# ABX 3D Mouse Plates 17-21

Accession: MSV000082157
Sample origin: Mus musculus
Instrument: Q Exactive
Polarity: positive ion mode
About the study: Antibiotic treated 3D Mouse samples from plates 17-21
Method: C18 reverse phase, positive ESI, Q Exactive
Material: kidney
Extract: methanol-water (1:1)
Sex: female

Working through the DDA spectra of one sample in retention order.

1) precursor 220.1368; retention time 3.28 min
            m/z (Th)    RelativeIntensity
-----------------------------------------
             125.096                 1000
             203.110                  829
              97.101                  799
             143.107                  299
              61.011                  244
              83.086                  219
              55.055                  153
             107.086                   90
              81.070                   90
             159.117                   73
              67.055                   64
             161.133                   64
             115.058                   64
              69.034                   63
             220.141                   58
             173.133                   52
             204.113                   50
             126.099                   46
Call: The ion is C10H22NO2S+. Likely class: Lactones.
Peak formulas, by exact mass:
203.110 C10H19O2S+ (loss of NH3)
143.107 C8H15O2+ (loss of C2H7NS)
125.096 C8H13O+ (loss of C2H9NOS)
115.058 C6H11S+
107.086 C8H11+
97.101 C7H13+
83.086 C6H11+
81.070 C6H9+
69.034 C4H5O+
67.055 C5H7+
61.011 C2H5S+
55.055 C4H7+

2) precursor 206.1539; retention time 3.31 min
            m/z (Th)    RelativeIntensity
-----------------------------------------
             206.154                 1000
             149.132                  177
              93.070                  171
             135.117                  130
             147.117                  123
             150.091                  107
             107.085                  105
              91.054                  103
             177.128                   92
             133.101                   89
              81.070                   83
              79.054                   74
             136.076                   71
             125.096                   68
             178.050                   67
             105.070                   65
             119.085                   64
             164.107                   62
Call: The ion is C13H20NO+.
Peak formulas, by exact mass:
206.154 precursor
177.128 C12H17O+ (loss of CH3N)
164.107 C10H14NO+ (loss of C3H6)
150.091 C9H12NO+ (loss of C4H8)
149.132 C11H17+ (loss of C2H3NO)
147.117 C11H15+ (loss of C2H5NO)
136.076 C8H10NO+ (loss of C5H10)
135.117 C10H15+ (loss of C3H5NO)
133.101 C10H13+ (loss of C3H7NO)
125.096 C8H13O+ (loss of C5H7N)
119.085 C9H11+ (loss of C4H9NO)
107.085 C8H11+ (loss of C5H9NO)
105.070 C8H9+
93.070 C7H9+
91.054 C7H7+
81.070 C6H9+
79.054 C6H7+

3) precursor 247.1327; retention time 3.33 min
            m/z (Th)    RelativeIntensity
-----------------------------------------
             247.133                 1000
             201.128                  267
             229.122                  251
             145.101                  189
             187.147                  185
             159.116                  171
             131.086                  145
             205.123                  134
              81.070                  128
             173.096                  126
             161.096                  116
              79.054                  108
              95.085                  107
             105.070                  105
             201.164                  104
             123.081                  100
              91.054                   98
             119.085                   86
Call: The ion is C15H19O3+.
Peak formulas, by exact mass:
247.133 precursor
229.122 C15H17O2+ (loss of H2O)
205.123 C13H17O2+ (loss of C2H2O)
201.128 C14H17O+ (loss of CH2O2)
173.096 C12H13O+ (loss of C3H6O2)
161.096 C11H13O+ (loss of C4H6O2)
159.116 C12H15+ (loss of C3H4O3)
145.101 C11H13+
131.086 C10H11+
123.081 C8H11O+
119.085 C9H11+
105.070 C8H9+
95.085 C7H11+
91.054 C7H7+
81.070 C6H9+
79.054 C6H7+

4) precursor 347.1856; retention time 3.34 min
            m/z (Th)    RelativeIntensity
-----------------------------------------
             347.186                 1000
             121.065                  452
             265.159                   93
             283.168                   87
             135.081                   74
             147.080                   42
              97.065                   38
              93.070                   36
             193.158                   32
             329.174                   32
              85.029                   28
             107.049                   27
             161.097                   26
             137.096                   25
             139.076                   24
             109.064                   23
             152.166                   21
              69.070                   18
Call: The ion is C20H27O5+.
Peak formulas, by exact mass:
347.186 precursor
329.174 C20H25O4+ (loss of H2O)
283.168 C19H23O2+ (loss of CH2O2 + H2O)
265.159 C19H21O+ (loss of CH6O4)
193.158 C13H21O+
147.080 C10H11O+
139.076 C8H11O2+
137.096 C9H13O+
135.081 C9H11O+
121.065 C8H9O+
109.064 C7H9O+
107.049 C7H7O+
97.065 C6H9O+
93.070 C7H9+
85.029 C4H5O2+

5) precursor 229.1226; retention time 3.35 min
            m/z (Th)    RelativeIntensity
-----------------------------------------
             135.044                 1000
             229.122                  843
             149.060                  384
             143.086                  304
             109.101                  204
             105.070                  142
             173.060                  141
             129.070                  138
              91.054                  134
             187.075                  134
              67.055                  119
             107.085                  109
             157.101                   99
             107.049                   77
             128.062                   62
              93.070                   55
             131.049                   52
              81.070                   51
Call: The ion is C15H17O2+.
Peak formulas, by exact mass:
229.122 precursor
187.075 C12H11O2+ (loss of C3H6)
173.060 C11H9O2+ (loss of C4H8)
157.101 C12H13+ (loss of C3H4O2)
149.060 C9H9O2+ (loss of C6H8)
143.086 C11H11+ (loss of C4H6O2)
135.044 C8H7O2+ (loss of C7H10)
131.049 C9H7O+ (loss of C6H10O)
129.070 C10H9+
109.101 C8H13+
107.085 C8H11+
107.049 C7H7O+
105.070 C8H9+
93.070 C7H9+
91.054 C7H7+
81.070 C6H9+
67.055 C5H7+

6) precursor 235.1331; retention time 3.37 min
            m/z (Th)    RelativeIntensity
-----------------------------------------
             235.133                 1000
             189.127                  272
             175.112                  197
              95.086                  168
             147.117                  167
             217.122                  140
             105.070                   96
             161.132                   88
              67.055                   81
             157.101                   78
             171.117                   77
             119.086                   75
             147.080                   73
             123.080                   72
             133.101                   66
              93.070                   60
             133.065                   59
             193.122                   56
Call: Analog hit: Terrecyclic Acid | C=C1C(=O)CC2C3CCC(C(=O)O)C12CC3(C)C | [M+H]+ | delta -14.0157 | -CH2. Ion C14H19O3+, neutral C14H18O3. The formula is firmer than the structure.
Peak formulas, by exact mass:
235.133 precursor
217.122 C14H17O2+ (loss of H2O)
193.122 C12H17O2+ (loss of C2H2O)
189.127 C13H17O+ (loss of CH2O2)
175.112 C12H15O+ (loss of C2H4O2)
171.117 C13H15+ (loss of CH2O2 + H2O)
161.132 C12H17+ (loss of C2H2O3)
157.101 C12H13+ (loss of C2H6O3)
147.117 C11H15+ (loss of C3H4O3)
147.080 C10H11O+ (loss of C4H8O2)
133.101 C10H13+
133.065 C9H9O+
123.080 C8H11O+
119.086 C9H11+
105.070 C8H9+
95.086 C7H11+
93.070 C7H9+

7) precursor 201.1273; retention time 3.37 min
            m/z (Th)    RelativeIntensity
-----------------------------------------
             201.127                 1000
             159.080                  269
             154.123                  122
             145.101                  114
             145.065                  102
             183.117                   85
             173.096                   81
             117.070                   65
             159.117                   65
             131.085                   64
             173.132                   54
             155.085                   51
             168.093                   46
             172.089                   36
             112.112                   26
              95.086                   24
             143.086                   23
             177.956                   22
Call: The ion is C14H17O+.
Peak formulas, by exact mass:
201.127 precursor
183.117 C14H15+ (loss of H2O)
173.132 C13H17+ (loss of CO)
173.096 C12H13O+ (loss of C2H4)
172.089 C12H12O+•
168.093 C13H12+•
159.117 C12H15+ (loss of C2H2O)
159.080 C11H11O+ (loss of C3H6)
155.085 C12H11+ (loss of C2H6O)
145.101 C11H13+ (loss of C3H4O)
145.065 C10H9O+ (loss of C4H8)
143.086 C11H11+ (loss of C3H6O)
131.085 C10H11+ (loss of C4H6O)
117.070 C9H9+ (loss of C5H8O)
95.086 C7H11+

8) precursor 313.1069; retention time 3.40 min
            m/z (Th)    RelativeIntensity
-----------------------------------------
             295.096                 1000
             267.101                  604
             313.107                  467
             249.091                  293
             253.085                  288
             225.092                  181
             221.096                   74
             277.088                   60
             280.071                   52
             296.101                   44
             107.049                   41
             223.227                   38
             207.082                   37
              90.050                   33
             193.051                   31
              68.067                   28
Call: Ion C18H17O5+, likely [M+H]+ of C18H16O5; structure open.
Peak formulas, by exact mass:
313.107 precursor
295.096 C18H15O4+ (loss of H2O)
267.101 C17H15O3+ (loss of CH2O2)
253.085 C16H13O3+ (loss of C2H4O2)
249.091 C17H13O2+ (loss of CH2O2 + H2O)
225.092 C15H13O2+ (loss of C3H4O3)
221.096 C16H13O+ (loss of C2H4O4)
107.049 C7H7O+
